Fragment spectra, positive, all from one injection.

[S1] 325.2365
moz = 107.0859 rel = 100 ann = C8H11+ / moz = 109.1012 rel = 96 ann = C8H13+ / moz = 81.0695 rel = 94 ann = C6H9+ / moz = 135.1154 rel = 81 ann = C10H15+ / moz = 95.0850 rel = 75 ann = C7H11+ / moz = 83.0847 rel = 74 ann = C6H11+ / moz = 57.0692 rel = 55 ann = C4H9+ / moz = 125.0968 rel = 54 ann = C8H13O+ / moz = 205.1931 rel = 52 ann = C15H25+ / moz = 139.1123 rel = 50 ann = C9H15O+
Interpretation: Tentative composition C19H33O4+. (p = 0.83). Retention 3.7 min.

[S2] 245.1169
moz = 156.0925 rel = 100 ann = C12H12+• / moz = 142.0775 rel = 88 ann = C11H10+• / moz = 157.0996 rel = 83 ann = C12H13+ (loss of C3H4O3) / moz = 199.1088 rel = 61 / moz = 145.0995 rel = 38 / moz = 158.1107 rel = 36 / moz = 109.0646 rel = 35 ann = C7H9O+ / moz = 155.0815 rel = 32 / moz = 165.0684 rel = 32 ann = C13H9+ (loss of C2H8O3) / moz = 91.0535 rel = 27 ann = C7H7+
Interpretation: The ion is C15H17O3+. (p = 1.00). Retention 3.0 min.

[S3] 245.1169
moz = 157.1005 rel = 100 ann = C12H13+ (loss of C3H4O3) / moz = 181.0994 rel = 33 ann = C14H13+ (loss of CH2O2 + H2O) / moz = 227.1046 rel = 28 ann = C15H15O2+ (loss of H2O) / moz = 245.1165 rel = 26 ann = C15H17O3+ precursor / moz = 156.0911 rel = 26 / moz = 133.1006 rel = 25 ann = C10H13+ / moz = 142.0769 rel = 23 ann = C11H10+• / moz = 171.1176 rel = 16 ann = C13H15+ (loss of C2H2O3) / moz = 199.1112 rel = 14 ann = C14H15O+ (loss of CH2O2) / moz = 141.0684 rel = 13 ann = C11H9+
Interpretation: The ion is C15H17O3+. (p = 1.00). Retention 2.8 min.

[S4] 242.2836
moz = 41.0373 rel = 100 ann = C3H5+ / moz = 43.0530 rel = 94 ann = C3H7+ / moz = 55.0532 rel = 71 ann = C4H7+ / moz = 129.0279 rel = 48 / moz = 98.9593 rel = 24 / moz = 47.9293 rel = 5 / moz = 41.0673 rel = 4
Interpretation: The ion is C16H36N+. Class: Organonitrogen compounds. (p = 1.00). Retention 3.8 min.

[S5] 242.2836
moz = 43.0529 rel = 100 ann = C3H7+ / moz = 57.0699 rel = 75 ann = C4H9+ / moz = 118.9170 rel = 42 / moz = 41.0371 rel = 13 / moz = 116.9978 rel = 3 / moz = 70.0475 rel = 3
Interpretation: The ion is C16H36N+. Class: Organonitrogen compounds. (p = 1.00). Retention 2.6 min.

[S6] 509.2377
moz = 83.0488 rel = 100 ann = C5H7O+ / moz = 173.0953 rel = 72 ann = C12H13O+ / moz = 145.1012 rel = 52 ann = C11H13+ / moz = 261.1119 rel = 38 ann = C15H17O4+ / moz = 215.1064 rel = 30 ann = C14H15O2+ / moz = 55.0532 rel = 29 / moz = 187.1118 rel = 20 ann = C13H15O+ / moz = 191.1063 rel = 15 ann = C12H15O2+ / moz = 171.0806 rel = 14 ann = C12H11O+ / moz = 233.1164 rel = 13 ann = C14H17O3+
Interpretation: Level 3: C26H36O10 | [M+H]+ | Nortrilobolide or isomer | CC=C(C)C(=O)OC1CC2C(=C1C)C1OC(=O)C(C)(O)C1(O)C(OC(=O)CCC)CC2(C)OC(C)=O. Compound class: Organic acids and derivatives / Carboxylic acids and derivatives. Retention 2.6 min.

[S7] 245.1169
moz = 142.0773 rel = 100 ann = C11H10+• / moz = 157.1008 rel = 92 ann = C12H13+ (loss of C3H4O3) / moz = 156.0927 rel = 79 ann = C12H12+• / moz = 141.0694 rel = 39 ann = C11H9+ / moz = 166.0777 rel = 32 ann = C13H10+• / moz = 181.1012 rel = 30 ann = C14H13+ (loss of CH2O2 + H2O) / moz = 105.0697 rel = 25 ann = C8H9+ / moz = 43.0175 rel = 25 ann = C2H3O+ / moz = 131.0851 rel = 23 ann = C10H11+ / moz = 199.1120 rel = 22 ann = C14H15O+ (loss of CH2O2)
Interpretation: The ion is C15H17O3+. (p = 1.00). Retention 2.8 min.

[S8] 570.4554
moz = 371.2278 rel = 100 ann = C16H35O9+ / moz = 89.0591 rel = 85 ann = C4H9O2+ / moz = 133.0854 rel = 79 ann = C6H13O3+ / moz = 177.1111 rel = 44 ann = C8H17O4+ / moz = 45.0329 rel = 30 ann = C2H5O+ / moz = 327.2001 rel = 14 ann = C14H31O8+ / moz = 283.1738 rel = 8 ann = C12H27O7+ / moz = 265.1623 rel = 7 ann = C12H25O6+ / moz = 553.4268 rel = 6 ann = C29H61O9+ (loss of NH3) / moz = 446.8953 rel = 6
Interpretation: Likely formula C29H60O9 ([M+NH4]+, ion C29H64NO9+). (p = 0.91). Retention 3.9 min.
Chance of each structure for C29H60O9 [M+NH4]+: CCCCCCCCCCCC(C)OCCOCCOCCOCCOCCOCCOCCOCCO: 0.23; CCCCCCCCCCCCCOCCOCCOCCOCCOCCOCCOCCOCCO: 0.06; CCCCCCC(CCCCCC)OCCOCCOCCOCCOCCOCCOCCOCCO (in silico): 0.03; other: 0.68

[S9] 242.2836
moz = 43.0536 rel = 100 ann = C3H7+ / moz = 57.0686 rel = 61 ann = C4H9+ / moz = 55.0539 rel = 31 ann = C4H7+ / moz = 117.0021 rel = 15 / moz = 115.0515 rel = 12 / moz = 55.0794 rel = 4
Interpretation: The ion is C16H36N+. Class: Organonitrogen compounds. (p = 1.00). Retention 2.9 min.

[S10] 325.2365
moz = 55.0534 rel = 100 ann = C4H7+ / moz = 67.0535 rel = 56 ann = C5H7+ / moz = 81.0686 rel = 46 ann = C6H9+ / moz = 41.0375 rel = 44 / moz = 69.0691 rel = 36 ann = C5H9+ / moz = 83.0859 rel = 35 ann = C6H11+ / moz = 43.0533 rel = 25 ann = C3H7+ / moz = 79.0527 rel = 21 / moz = 95.0848 rel = 20 ann = C7H11+ / moz = 57.0694 rel = 17 ann = C4H9+
Interpretation: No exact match. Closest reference: Prostaglandin H1, CCCCCC(O)C=CC1C2CC(OO2)C1CCCCCCC(=O)O ([M+H-H2O]+ 337.2373), shifted by -12.0000 (-C). Ion formula C19H33O4+. The link is tentative. Retention 3.8 min.

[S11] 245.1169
moz = 142.0767 rel = 100 ann = C11H10+• / moz = 157.1007 rel = 95 ann = C12H13+ (loss of C3H4O3) / moz = 181.1010 rel = 86 ann = C14H13+ (loss of CH2O2 + H2O) / moz = 105.0702 rel = 67 ann = C8H9+ / moz = 156.0932 rel = 57 ann = C12H12+• / moz = 141.0695 rel = 57 ann = C11H9+ / moz = 43.0167 rel = 38 ann = C2H3O+ / moz = 147.1172 rel = 32 ann = C11H15+ (loss of C4H2O3) / moz = 119.0472 rel = 31 / moz = 133.1001 rel = 31 ann = C10H13+
Interpretation: The ion is C15H17O3+. (p = 1.00). Retention 2.7 min.

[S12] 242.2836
moz = 43.0538 rel = 100 ann = C3H7+ / moz = 71.0852 rel = 14 ann = C5H11+ / moz = 160.9889 rel = 12 / moz = 242.2838 rel = 11 ann = C16H36N+ precursor
Interpretation: The ion is C16H36N+. Class: Organonitrogen compounds. (p = 1.00). Retention 2.9 min.

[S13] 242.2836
moz = 242.2832 rel = 100 ann = C16H36N+ precursor / moz = 85.1014 rel = 38 ann = C6H13+ / moz = 43.0536 rel = 25 ann = C3H7+ / moz = 71.0847 rel = 14 ann = C5H11+ / moz = 57.0691 rel = 14 ann = C4H9+ / moz = 43.0662 rel = 6 / moz = 202.0173 rel = 4 / moz = 57.0833 rel = 2
Interpretation: The ion is C16H36N+. Class: Organonitrogen compounds. (p = 1.00). Retention 3.1 min.

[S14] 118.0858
moz = 58.0645 rel = 100 ann = C3H8N+ (loss of C2H4O2) / moz = 43.0411 rel = 12 / moz = 58.0857 rel = 5 / moz = 43.0544 rel = 3
Interpretation: The ion is C5H12NO2+. (p = 0.99). Retention 3.8 min.

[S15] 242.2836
moz = 43.0533 rel = 100 ann = C3H7+ / moz = 57.0688 rel = 70 ann = C4H9+ / moz = 41.0376 rel = 57 ann = C3H5+ / moz = 71.9517 rel = 39 / moz = 113.9419 rel = 36 / moz = 152.0608 rel = 20 / moz = 41.0630 rel = 5 / moz = 73.0767 rel = 5 / moz = 71.9902 rel = 2
Interpretation: The ion is C16H36N+. Class: Organonitrogen compounds. (p = 1.00). Retention 2.2 min.

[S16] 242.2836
moz = 242.2836 rel = 100 ann = C16H36N+ precursor / moz = 57.0698 rel = 38 ann = C4H9+ / moz = 220.8817 rel = 10 / moz = 70.9560 rel = 7 / moz = 224.9840 rel = 6 / moz = 157.0991 rel = 4 / moz = 177.1880 rel = 4 / moz = 123.1192 rel = 3 / moz = 123.1353 rel = 1
Interpretation: The ion is C16H36N+. Class: Organonitrogen compounds. (p = 1.00). Retention 3.0 min.

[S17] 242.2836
moz = 43.0544 rel = 100 ann = C3H7+ / moz = 57.0693 rel = 100 ann = C4H9+ / moz = 71.0854 rel = 80 ann = C5H11+ / moz = 107.0840 rel = 31 / moz = 242.2841 rel = 28 ann = C16H36N+ precursor / moz = 142.1590 rel = 14 ann = C9H20N+ / moz = 85.1026 rel = 8 / moz = 239.7303 rel = 8 / moz = 107.1034 rel = 7 / moz = 107.1376 rel = 3
Interpretation: The ion is C16H36N+. Class: Organonitrogen compounds. (p = 1.00). Retention 3.8 min.

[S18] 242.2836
moz = 242.2832 rel = 100 ann = C16H36N+ precursor / moz = 71.0851 rel = 26 ann = C5H11+ / moz = 57.0686 rel = 21 ann = C4H9+ / moz = 85.1006 rel = 15 ann = C6H13+ / moz = 41.0369 rel = 8 / moz = 43.0531 rel = 8 ann = C3H7+ / moz = 200.9370 rel = 7 / moz = 130.0077 rel = 6 / moz = 152.1156 rel = 5 / moz = 99.0421 rel = 4
Interpretation: The ion is C16H36N+. Class: Organonitrogen compounds. (p = 1.00). Retention 2.2 min.

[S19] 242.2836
moz = 57.0703 rel = 100 ann = C4H9+ / moz = 71.0851 rel = 61 ann = C5H11+ / moz = 41.0374 rel = 38 ann = C3H5+ / moz = 85.1019 rel = 37 ann = C6H13+ / moz = 43.0530 rel = 21 ann = C3H7+ / moz = 226.2446 rel = 10 / moz = 41.0618 rel = 3
Interpretation: The ion is C16H36N+. Class: Organonitrogen compounds. (p = 1.00). Retention 3.9 min.

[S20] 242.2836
moz = 242.2832 rel = 100 ann = C16H36N+ precursor / moz = 71.0848 rel = 18 ann = C5H11+ / moz = 57.0700 rel = 14 ann = C4H9+ / moz = 160.9885 rel = 9 / moz = 154.0737 rel = 8 / moz = 41.0380 rel = 4 ann = C3H5+ / moz = 43.0530 rel = 3 ann = C3H7+ / moz = 215.0352 rel = 2 / moz = 180.0343 rel = 1 / moz = 129.8746 rel = 1
Interpretation: The ion is C16H36N+. Class: Organonitrogen compounds. (p = 1.00). Retention 2.1 min.

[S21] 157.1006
moz = 142.0775 rel = 100 ann = C11H10+• / moz = 141.0695 rel = 47 ann = C11H9+ (loss of CH4) / moz = 115.0534 rel = 11 ann = C9H7+ (loss of C3H6) / moz = 129.0686 rel = 5 ann = C10H9+ (loss of C2H4) / moz = 157.1003 rel = 4 ann = C12H13+ precursor
Interpretation: The ion is C12H13+. (p = 1.00). Retention 2.7 min.

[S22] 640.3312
moz = 277.1062 rel = 100 ann = C15H17O5+ / moz = 231.1015 rel = 90 ann = C14H15O3+ / moz = 259.0961 rel = 85 ann = C15H15O4+ / moz = 189.0898 rel = 81 ann = C12H13O2+ / moz = 83.0489 rel = 75 ann = C5H7O+ / moz = 143.0843 rel = 73 ann = C11H11+ / moz = 217.0850 rel = 61 ann = C13H13O3+ / moz = 99.0802 rel = 50 ann = C6H11O+ / moz = 161.0956 rel = 42 ann = C11H13O+ / moz = 347.1488 rel = 38 ann = C19H23O6+
Interpretation: Likely formula C32H46O12 ([M+NH4]+, ion C32H50NO12+). Class: Carboxylic acids and derivatives. (p = 0.97). Retention 3.6 min.
Chance of each structure for C32H46O12 [M+NH4]+: thapsigargicin, CC=C(C)C(=O)OC1C(C)=C2C(C1OC(=O)CCCCC)C(C)(OC(C)=O)CC(OC(=O)CCC)C1(O)C2OC(=O)C1(C)O: 0.43; CC=C(C)C(=O)OC1C(C)=C2C(C1OC(=O)CCCC)C(C)(OC(C)=O)CC(OC(=O)C(C)CC)C1(O)C2OC(=O)C1(C)O: 0.07; other: 0.50

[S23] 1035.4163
moz = 193.0835 rel = 100 ann = C9H14NaO3+ / moz = 529.2053 rel = 56 / moz = 429.1543 rel = 32 / moz = 291.1240 rel = 16 ann = C16H19O5+ / moz = 83.0475 rel = 10 ann = C3H8NaO+ / moz = 530.2047 rel = 6 / moz = 55.0524 rel = 6 / moz = 199.0946 rel = 6 / moz = 171.1008 rel = 4 ann = C9H15O3+ / moz = 847.1302 rel = 4
Interpretation: The ion is C52H68NaO20+. Class: Benzodioxoles. (p = 0.93). Retention 3.4 min.

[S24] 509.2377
moz = 83.0490 rel = 100 ann = C5H7O+ / moz = 145.1008 rel = 53 ann = C11H13+ / moz = 173.0963 rel = 45 ann = C12H13O+ / moz = 261.1124 rel = 39 ann = C15H17O4+ / moz = 243.1018 rel = 37 ann = C15H15O3+ / moz = 215.1078 rel = 28 / moz = 191.1066 rel = 23 ann = C12H15O2+ / moz = 233.1175 rel = 21 ann = C14H17O3+ / moz = 171.0799 rel = 16 ann = C12H11O+ / moz = 125.0586 rel = 14 ann = C7H9O2+
Interpretation: Level 3: C26H36O10 | [M+H]+ | Nortrilobolide or isomer | CC=C(C)C(=O)OC1CC2C(=C1C)C1OC(=O)C(C)(O)C1(O)C(OC(=O)CCC)CC2(C)OC(C)=O. Belongs to Carboxylic acids and derivatives. Retention 2.6 min.

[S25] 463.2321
moz = 145.1003 rel = 100 ann = C11H13+ / moz = 187.1092 rel = 71 / moz = 233.1167 rel = 66 ann = C14H17O3+ / moz = 83.0483 rel = 37 ann = C5H7O+ / moz = 173.0945 rel = 35 ann = C12H13O+ / moz = 236.9294 rel = 30 / moz = 43.0170 rel = 30 ann = C2H3O+ / moz = 339.8577 rel = 29 / moz = 171.0813 rel = 24 / moz = 191.1067 rel = 23 ann = C12H15O2+
Interpretation: The ion is C25H35O8+. (p = 0.96). Retention 2.9 min.

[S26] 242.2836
moz = 43.0539 rel = 100 ann = C3H7+ / moz = 57.0695 rel = 85 ann = C4H9+ / moz = 71.0849 rel = 40 ann = C5H11+ / moz = 165.0198 rel = 32 / moz = 85.0999 rel = 26 ann = C6H13+ / moz = 140.9151 rel = 14 / moz = 160.9893 rel = 11
Interpretation: The ion is C16H36N+. Class: Organonitrogen compounds. (p = 1.00). Retention 2.4 min.

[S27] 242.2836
moz = 41.0376 rel = 100 ann = C3H5+ / moz = 57.0690 rel = 63 ann = C4H9+ / moz = 43.0530 rel = 58 ann = C3H7+ / moz = 41.0496 rel = 18 / moz = 57.0827 rel = 10
Interpretation: The ion is C16H36N+. Class: Organonitrogen compounds. (p = 1.00). Retention 3.1 min.

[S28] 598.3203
moz = 233.0794 rel = 100 ann = C13H13O4+ / moz = 147.0783 rel = 99 / moz = 57.0698 rel = 86 ann = C4H9+ / moz = 213.0905 rel = 69 ann = C14H13O2+ / moz = 189.0890 rel = 64 / moz = 55.0533 rel = 61 ann = C4H7+ / moz = 277.1074 rel = 59 ann = C15H17O5+ / moz = 215.1058 rel = 51 ann = C14H15O2+ / moz = 377.1954 rel = 51 ann = C21H29O6+ / moz = 161.0946 rel = 43 ann = C11H13O+
Interpretation: Likely formula C30H44O11 ([M+NH4]+, ion C30H48NO11+). (p = 0.94). Retention 3.4 min.
Chance of each structure for C30H44O11 [M+NH4]+: CC=C(C)C(=O)OC1C(C)=C2C(C1OC(=O)CCCCCCC)C(C)(OC(C)=O)CC(O)C1(O)C2OC(=O)C1(C)O: 0.33; CC=C(C)C(=O)OC1C(C)=C2C(C1OC(=O)CCCCCCC)C(C)(OC(C)=O)CC1OC(=O)C(C)(O)C1(O)C2O: 0.10; CCCCCCCC(=O)OC1C(=O)C(C)=C2C1C(C)(OC(C)=O)CC(OC(=O)C(C)CC)C1(O)C2OC(=O)C1(C)O: 0.03; other: 0.54

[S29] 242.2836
moz = 57.0695 rel = 100 ann = C4H9+ / moz = 71.0842 rel = 36 ann = C5H11+ / moz = 55.0535 rel = 23 ann = C4H7+ / moz = 85.0998 rel = 22 ann = C6H13+ / moz = 43.0530 rel = 18 ann = C3H7+ / moz = 211.0661 rel = 12 / moz = 55.0805 rel = 2
Interpretation: The ion is C16H36N+. Class: Organonitrogen compounds. (p = 1.00). Retention 3.2 min.

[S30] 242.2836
moz = 43.0534 rel = 100 ann = C3H7+ / moz = 57.0690 rel = 49 ann = C4H9+ / moz = 58.0644 rel = 25 ann = C3H8N+ / moz = 46.0640 rel = 17 ann = C2H8N+ / moz = 85.0993 rel = 16 / moz = 188.1524 rel = 10 / moz = 128.9592 rel = 8 / moz = 123.0596 rel = 7 / moz = 71.0845 rel = 7 ann = C5H11+ / moz = 152.0571 rel = 6
Interpretation: The ion is C16H36N+. Class: Organonitrogen compounds. (p = 1.00). Retention 2.2 min.

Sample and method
Organism or sample type: Thapsia garganica
Preparation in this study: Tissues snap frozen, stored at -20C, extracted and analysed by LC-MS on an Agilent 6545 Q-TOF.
Dataset: Thapsia Chemical Defense
